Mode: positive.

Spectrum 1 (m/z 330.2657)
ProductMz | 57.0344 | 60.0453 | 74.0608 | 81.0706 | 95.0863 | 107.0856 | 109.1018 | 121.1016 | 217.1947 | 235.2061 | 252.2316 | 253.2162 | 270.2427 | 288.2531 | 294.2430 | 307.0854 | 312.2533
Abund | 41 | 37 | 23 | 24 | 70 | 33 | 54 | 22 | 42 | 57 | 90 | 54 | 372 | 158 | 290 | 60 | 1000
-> Likely formula C18H35NO4 ([M+H]+, ion C18H36NO4+). Confidence 0.90. tR 2922 s.
Fragment ions: 312.2533 C18H34NO3+ loss of H2O; 294.2430 C18H32NO2+ loss of 2 H2O; 288.2531 C16H34NO3+ loss of C2H2O; 270.2427 C16H32NO2+ loss of C2H4O2; 253.2162 C16H29O2+ loss of C2H7NO2; 252.2316 C16H30NO+ loss of C2H6O3; 235.2061 C16H27O+ loss of C2H9NO3; 217.1947 C16H25+; 109.1018 C8H13+; 95.0863 C7H11+; 57.0344 C3H5O+

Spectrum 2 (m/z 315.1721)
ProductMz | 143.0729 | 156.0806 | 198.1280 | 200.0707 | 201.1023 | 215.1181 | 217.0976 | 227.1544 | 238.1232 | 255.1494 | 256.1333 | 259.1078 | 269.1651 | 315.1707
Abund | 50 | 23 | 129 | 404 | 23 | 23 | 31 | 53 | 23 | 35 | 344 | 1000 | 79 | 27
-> Likely formula C18H22N2O3 ([M+H]+, ion C18H23N2O3+). Confidence 1.00. tR 3043 s.
Fragment ions: 315.1707 C18H23N2O3+ (precursor); 269.1651 C17H21N2O+ loss of CH2O2; 259.1078 C14H15N2O3+ loss of C4H8; 256.1333 C16H18NO2+ loss of C2H5NO; 227.1544 C15H19N2+ loss of C3H4O3; 200.0707 C12H10NO2+; 198.1280 C14H16N+
Chance of each structure for C18H22N2O3 [M+H]+: CC(=O)NC(Cc1c[nH]c2c(CC=C(C)C)cccc12)C(=O)O (in silico): 0.06; CC(=O)NC(Cc1c[nH]c2cc(CC=C(C)C)ccc12)C(=O)O: 0.05; none of these: 0.89

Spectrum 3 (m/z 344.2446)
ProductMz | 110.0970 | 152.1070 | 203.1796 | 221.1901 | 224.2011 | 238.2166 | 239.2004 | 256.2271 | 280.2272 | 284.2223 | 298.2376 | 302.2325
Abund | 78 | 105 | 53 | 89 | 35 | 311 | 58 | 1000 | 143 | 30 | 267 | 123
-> Likely formula C18H33NO5 ([M+H]+, ion C18H34NO5+). Likely class: Carboxylic acids and derivatives. Confidence 0.99. tR 3026 s.
Fragment ions: 302.2325 C16H32NO4+ loss of C2H2O; 298.2376 C17H32NO3+ loss of CH2O2; 280.2272 C17H30NO2+ loss of CH2O2 + H2O; 256.2271 C15H30NO2+ loss of C3H4O3; 239.2004 C15H27O2+; 238.2166 C15H28NO+; 221.1901 C15H25O+; 203.1796 C15H23+; 152.1070 C9H14NO+; 110.0970 C7H12N+
Chance of each structure for C18H33NO5 [M+H]+: CC(=O)NC(CCCCCCCCCCCCCC(=O)O)C(=O)O (in silico): 0.14; none of these: 0.86

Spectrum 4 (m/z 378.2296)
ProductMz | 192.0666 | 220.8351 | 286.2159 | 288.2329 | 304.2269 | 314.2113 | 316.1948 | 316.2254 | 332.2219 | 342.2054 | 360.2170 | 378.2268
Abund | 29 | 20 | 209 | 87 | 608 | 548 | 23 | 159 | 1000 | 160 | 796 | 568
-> Likely formula C21H31NO5 ([M+H]+, ion C21H32NO5+). Confidence 0.89. tR 3039 s.
Fragment ions: 378.2268 C21H32NO5+ (precursor); 360.2170 C21H30NO4+ loss of H2O; 342.2054 C21H28NO3+ loss of 2 H2O; 332.2219 C20H30NO3+ loss of CH2O2; 314.2113 C20H28NO2+ loss of CH2O2 + H2O; 304.2269 C19H30NO2+ loss of C2H2O3; 288.2329 C19H30NO+ loss of C2H2O4; 286.2159 C19H28NO+ loss of C2H4O4

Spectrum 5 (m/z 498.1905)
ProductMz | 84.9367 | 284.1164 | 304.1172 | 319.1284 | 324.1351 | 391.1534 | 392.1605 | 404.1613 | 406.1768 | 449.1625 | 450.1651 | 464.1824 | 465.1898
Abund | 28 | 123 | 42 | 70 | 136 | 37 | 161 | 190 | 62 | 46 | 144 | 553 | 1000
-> Not annotated. tR 2911 s.

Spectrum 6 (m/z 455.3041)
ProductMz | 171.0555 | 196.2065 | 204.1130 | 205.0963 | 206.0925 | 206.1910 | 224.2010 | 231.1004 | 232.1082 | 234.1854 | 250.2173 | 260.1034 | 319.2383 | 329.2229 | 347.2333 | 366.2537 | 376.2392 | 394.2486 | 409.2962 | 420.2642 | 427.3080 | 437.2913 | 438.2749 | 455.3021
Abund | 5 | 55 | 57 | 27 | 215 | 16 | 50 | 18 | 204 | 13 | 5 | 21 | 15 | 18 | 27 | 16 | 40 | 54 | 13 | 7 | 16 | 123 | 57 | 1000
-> Composition C26H39N4O3+; not identified further. Confidence 0.90. tR 2888 s.
Fragment ions: 455.3021 C26H39N4O3+ (precursor); 438.2749 C26H36N3O3+ loss of NH3; 437.2913 C26H37N4O2+ loss of H2O; 427.3080 C25H39N4O2+ loss of CO; 409.2962 C25H37N4O+ loss of CH2O2; 394.2486 C24H32N3O2+ loss of C2H7NO; 376.2392 C24H30N3O+ loss of C2H9NO2; 366.2537 C23H32N3O+ loss of C3H7NO2; 347.2333 C20H31N2O3+; 329.2229 C20H29N2O2+; 319.2383 C19H31N2O2+; 260.1034 C13H14N3O3+; 234.1854 C15H24NO+; 232.1082 C12H14N3O2+; 224.2010 C14H26NO+; 206.1910 C14H24N+; 206.0925 C10H12N3O2+; 204.1130 C11H14N3O+; 196.2065 C13H26N+

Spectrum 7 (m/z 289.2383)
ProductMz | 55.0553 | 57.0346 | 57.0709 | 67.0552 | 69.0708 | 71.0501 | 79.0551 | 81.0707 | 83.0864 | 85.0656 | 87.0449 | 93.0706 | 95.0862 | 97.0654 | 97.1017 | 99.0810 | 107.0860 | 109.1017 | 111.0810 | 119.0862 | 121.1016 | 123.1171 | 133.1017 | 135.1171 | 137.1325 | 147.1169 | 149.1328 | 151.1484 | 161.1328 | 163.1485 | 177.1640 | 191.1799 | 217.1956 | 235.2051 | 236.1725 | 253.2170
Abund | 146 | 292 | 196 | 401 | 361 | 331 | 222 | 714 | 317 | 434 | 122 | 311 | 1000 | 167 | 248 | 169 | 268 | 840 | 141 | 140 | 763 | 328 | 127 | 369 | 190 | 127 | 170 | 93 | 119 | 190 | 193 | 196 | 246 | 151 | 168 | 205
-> Level 3: related to FA 18:1;O2, with -C2H2 (-26.0157 Da). So [M+H]+ of C16H32O4. Reads as C2H2 fewer. The scaffold is a hypothesis. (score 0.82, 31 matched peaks). tR 2962 s.
Fragment ions: 253.2170 C16H29O2+ loss of 2 H2O; 235.2051 C16H27O+ loss of 3 H2O; 149.1328 C11H17+; 147.1169 C11H15+; 137.1325 C10H17+; 135.1171 C10H15+; 133.1017 C10H13+; 123.1171 C9H15+; 121.1016 C9H13+; 119.0862 C9H11+; 111.0810 C7H11O+; 109.1017 C8H13+; 107.0860 C8H11+; 99.0810 C6H11O+; 97.1017 C7H13+; 97.0654 C6H9O+; 95.0862 C7H11+; 93.0706 C7H9+; 85.0656 C5H9O+; 83.0864 C6H11+; 81.0707 C6H9+; 79.0551 C6H7+; 71.0501 C4H7O+; 69.0708 C5H9+; 67.0552 C5H7+; 57.0709 C4H9+; 57.0346 C3H5O+; 55.0553 C4H7+

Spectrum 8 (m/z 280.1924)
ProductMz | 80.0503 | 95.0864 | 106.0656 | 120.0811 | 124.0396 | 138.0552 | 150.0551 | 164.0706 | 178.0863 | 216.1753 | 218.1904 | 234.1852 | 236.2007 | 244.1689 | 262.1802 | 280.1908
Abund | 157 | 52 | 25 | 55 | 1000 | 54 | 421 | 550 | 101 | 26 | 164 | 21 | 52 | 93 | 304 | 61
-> Composition C16H26NO3+; not identified further. Confidence 1.00. tR 2867 s.
Fragment ions: 280.1908 C16H26NO3+ (precursor); 262.1802 C16H24NO2+ loss of H2O; 244.1689 C16H22NO+ loss of 2 H2O; 236.2007 C15H26NO+ loss of CO2; 218.1904 C15H24N+ loss of CH2O3; 178.0863 C10H12NO2+; 164.0706 C9H10NO2+; 150.0551 C8H8NO2+; 138.0552 C7H8NO2+; 124.0396 C6H6NO2+; 120.0811 C8H10N+; 95.0864 C7H11+; 80.0503 C5H6N+

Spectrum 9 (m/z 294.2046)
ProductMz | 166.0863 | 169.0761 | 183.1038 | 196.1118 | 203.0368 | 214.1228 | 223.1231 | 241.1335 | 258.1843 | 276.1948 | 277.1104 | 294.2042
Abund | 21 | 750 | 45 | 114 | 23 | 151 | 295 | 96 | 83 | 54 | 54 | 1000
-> No confident match or formula. tR 2942 s.

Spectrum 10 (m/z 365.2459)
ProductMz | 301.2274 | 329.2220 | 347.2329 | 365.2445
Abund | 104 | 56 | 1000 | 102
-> Likely formula C20H32N2O4 ([M+H]+, ion C20H33N2O4+). Confidence 0.95. tR 3045 s.
Fragment ions: 365.2445 C20H33N2O4+ (precursor); 347.2329 C20H31N2O3+ loss of H2O; 329.2220 C20H29N2O2+ loss of 2 H2O; 301.2274 C19H29N2O+ loss of CH2O2 + H2O
Chance of each structure for C20H32N2O4 [M+H]+: O=C(O)C1CC(C2CC(C(=O)O)C3CCCCC3N2)NC2CCCCC21: 0.07; O=C(O)CCCCCCCCCCCCCC(=O)Nc1ncccc1O (in silico): 0.04; none of these: 0.89

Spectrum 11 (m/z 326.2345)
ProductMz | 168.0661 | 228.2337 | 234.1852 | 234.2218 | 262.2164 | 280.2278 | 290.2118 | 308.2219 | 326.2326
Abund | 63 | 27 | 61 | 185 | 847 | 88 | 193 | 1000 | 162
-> Likely formula C18H31NO4 ([M+H]+, ion C18H32NO4+). Confidence 0.85. tR 2920 s.
Fragment ions: 326.2326 C18H32NO4+ (precursor); 308.2219 C18H30NO3+ loss of H2O; 290.2118 C18H28NO2+ loss of 2 H2O; 280.2278 C17H30NO2+ loss of CH2O2; 262.2164 C17H28NO+ loss of CH2O2 + H2O; 234.2218 C16H28N+ loss of C2H4O4; 234.1852 C15H24NO+ loss of C3H8O3; 168.0661 C8H10NO3+

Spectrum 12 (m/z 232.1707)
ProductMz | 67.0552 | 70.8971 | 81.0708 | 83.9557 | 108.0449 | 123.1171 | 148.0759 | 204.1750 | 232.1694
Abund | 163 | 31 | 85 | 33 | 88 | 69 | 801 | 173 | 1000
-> Composition C15H22NO+; not identified further. Confidence 1.00. tR 2900 s.
Fragment ions: 232.1694 C15H22NO+ (precursor); 204.1750 C14H22N+ loss of CO; 148.0759 C9H10NO+ loss of C6H12; 123.1171 C9H15+; 108.0449 C6H6NO+; 81.0708 C6H9+; 67.0552 C5H7+

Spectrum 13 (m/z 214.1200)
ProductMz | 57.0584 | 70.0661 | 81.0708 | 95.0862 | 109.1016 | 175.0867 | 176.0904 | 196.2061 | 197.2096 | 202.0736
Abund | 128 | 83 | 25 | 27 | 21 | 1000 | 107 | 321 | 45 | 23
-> No confident match or formula. tR 2961 s.

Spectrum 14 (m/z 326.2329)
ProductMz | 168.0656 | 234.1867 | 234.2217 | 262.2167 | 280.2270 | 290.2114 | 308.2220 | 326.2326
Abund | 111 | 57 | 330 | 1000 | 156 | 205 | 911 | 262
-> Likely formula C18H31NO4 ([M+H]+, ion C18H32NO4+). Confidence 0.85. tR 3008 s.
Fragment ions: 326.2326 C18H32NO4+ (precursor); 308.2220 C18H30NO3+ loss of H2O; 290.2114 C18H28NO2+ loss of 2 H2O; 280.2270 C17H30NO2+ loss of CH2O2; 262.2167 C17H28NO+ loss of CH2O2 + H2O; 234.2217 C16H28N+ loss of C2H4O4; 234.1867 C15H24NO+ loss of C3H8O3; 168.0656 C8H10NO3+

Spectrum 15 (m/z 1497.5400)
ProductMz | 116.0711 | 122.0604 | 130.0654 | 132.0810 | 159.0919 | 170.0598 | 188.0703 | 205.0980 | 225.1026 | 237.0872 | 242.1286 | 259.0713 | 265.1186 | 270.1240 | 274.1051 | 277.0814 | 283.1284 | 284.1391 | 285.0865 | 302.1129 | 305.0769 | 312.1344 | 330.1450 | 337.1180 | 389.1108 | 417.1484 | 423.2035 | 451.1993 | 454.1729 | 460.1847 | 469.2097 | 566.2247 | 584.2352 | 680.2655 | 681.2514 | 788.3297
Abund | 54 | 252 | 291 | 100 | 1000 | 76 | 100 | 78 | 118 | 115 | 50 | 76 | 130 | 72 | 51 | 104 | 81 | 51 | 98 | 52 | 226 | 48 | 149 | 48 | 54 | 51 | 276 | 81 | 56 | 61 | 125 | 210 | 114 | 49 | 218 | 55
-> Likely formula C67H80N14O26 ([M+H]+, ion C67H81N14O26+). Likely class: Peptidomimetics. Confidence 0.91. tR 2993 s.
Fragment ions: 312.1344 C17H18N3O3+; 305.0769 C14H13N2O6+; 270.1240 C15H16N3O2+; 265.1186 C13H17N2O4+; 259.0713 C13H11N2O4+; 242.1286 C14H16N3O+; 237.0872 C11H13N2O4+; 225.1026 C14H13N2O+; 205.0980 C11H13N2O2+; 188.0703 C11H10NO2+; 170.0598 C11H8NO+; 159.0919 C10H11N2+; 132.0810 C9H10N+; 130.0654 C9H8N+; 122.0604 C7H8NO+; 116.0711 C5H10NO2+
Chance of each structure for C67H80N14O26 [M+H]+: Calcium-dependent antibiotic, CCCC1OC1C(=O)NC(CO)C(=O)NC1C(=O)NC(Cc2c[nH]c3ccccc23)C(=O)NC(CC(=O)O)C(=O)NC(CC(=O)O)C(=O)NC(c2ccc(O)cc2)C(=O)NC(CC(=O)O)C(=O)NCC(=O)NC(C(O)C(N)=O)C(=O)NC(C(C)CC(=O)O)C(=O)NC(Cc2c[nH]c3ccccc23)C(=O)OC1C: 0.47; none of these: 0.53

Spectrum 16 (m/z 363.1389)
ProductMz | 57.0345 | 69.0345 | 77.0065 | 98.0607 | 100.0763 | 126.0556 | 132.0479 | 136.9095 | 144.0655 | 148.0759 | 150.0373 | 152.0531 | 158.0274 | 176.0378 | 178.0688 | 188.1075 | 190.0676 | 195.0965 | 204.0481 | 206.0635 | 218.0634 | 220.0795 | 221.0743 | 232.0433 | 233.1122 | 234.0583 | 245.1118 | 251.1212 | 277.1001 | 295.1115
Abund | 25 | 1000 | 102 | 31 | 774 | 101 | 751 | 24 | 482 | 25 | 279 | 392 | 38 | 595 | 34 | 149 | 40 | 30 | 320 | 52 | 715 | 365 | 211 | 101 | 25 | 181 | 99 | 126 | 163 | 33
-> Likely formula C18H22N2O4S ([M+H]+, ion C18H23N2O4S+). Confidence 0.93. tR 2893 s.
Fragment ions: 277.1001 C14H17N2O2S+ loss of C4H6O2; 251.1212 C13H19N2OS+; 245.1118 C14H17N2S+; 234.0583 C12H12NO2S+; 232.0433 C12H10NO2S+; 221.0743 C11H13N2OS+; 220.0795 C12H14NOS+; 218.0634 C12H12NOS+; 206.0635 C11H12NOS+; 204.0481 C11H10NOS+; 188.1075 C12H14NO+; 176.0378 C6H10NO3S+; 152.0531 C8H10NS+; 150.0373 C8H8NS+; 144.0655 C6H10NO3+; 132.0479 C5H10NOS+; 126.0556 C6H8NO2+; 100.0763 C5H10NO+; 77.0065 C2H5OS+; 69.0345 C4H5O+

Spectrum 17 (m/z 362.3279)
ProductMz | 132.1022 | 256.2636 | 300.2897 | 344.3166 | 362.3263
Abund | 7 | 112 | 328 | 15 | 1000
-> Likely formula C20H43NO4 ([M+H]+, ion C20H44NO4+). Likely class: Organonitrogen compounds. Confidence 0.87. tR 3022 s.
Fragment ions: 362.3263 C20H44NO4+ (precursor); 344.3166 C20H42NO3+ loss of H2O; 300.2897 C18H38NO2+ loss of C2H6O2; 256.2636 C16H34NO+
Chance of each structure for C20H43NO4 [M+H]+: CCCCCCCCCCCCN(CCOCCO)CCOCCO: 0.36; none of these: 0.64

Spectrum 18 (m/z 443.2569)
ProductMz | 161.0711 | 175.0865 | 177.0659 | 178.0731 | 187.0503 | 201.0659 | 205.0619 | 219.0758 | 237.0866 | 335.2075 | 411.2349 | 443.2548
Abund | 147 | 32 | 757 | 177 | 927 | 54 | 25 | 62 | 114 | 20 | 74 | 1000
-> Unassigned. tR 2925 s.

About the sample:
Organism or sample type: Streptomyces coelicolor
Acquired on: Diones UltiMate 3000
Preparation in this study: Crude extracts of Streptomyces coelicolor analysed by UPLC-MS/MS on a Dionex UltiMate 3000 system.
Dataset: Streptomyces data August 2019
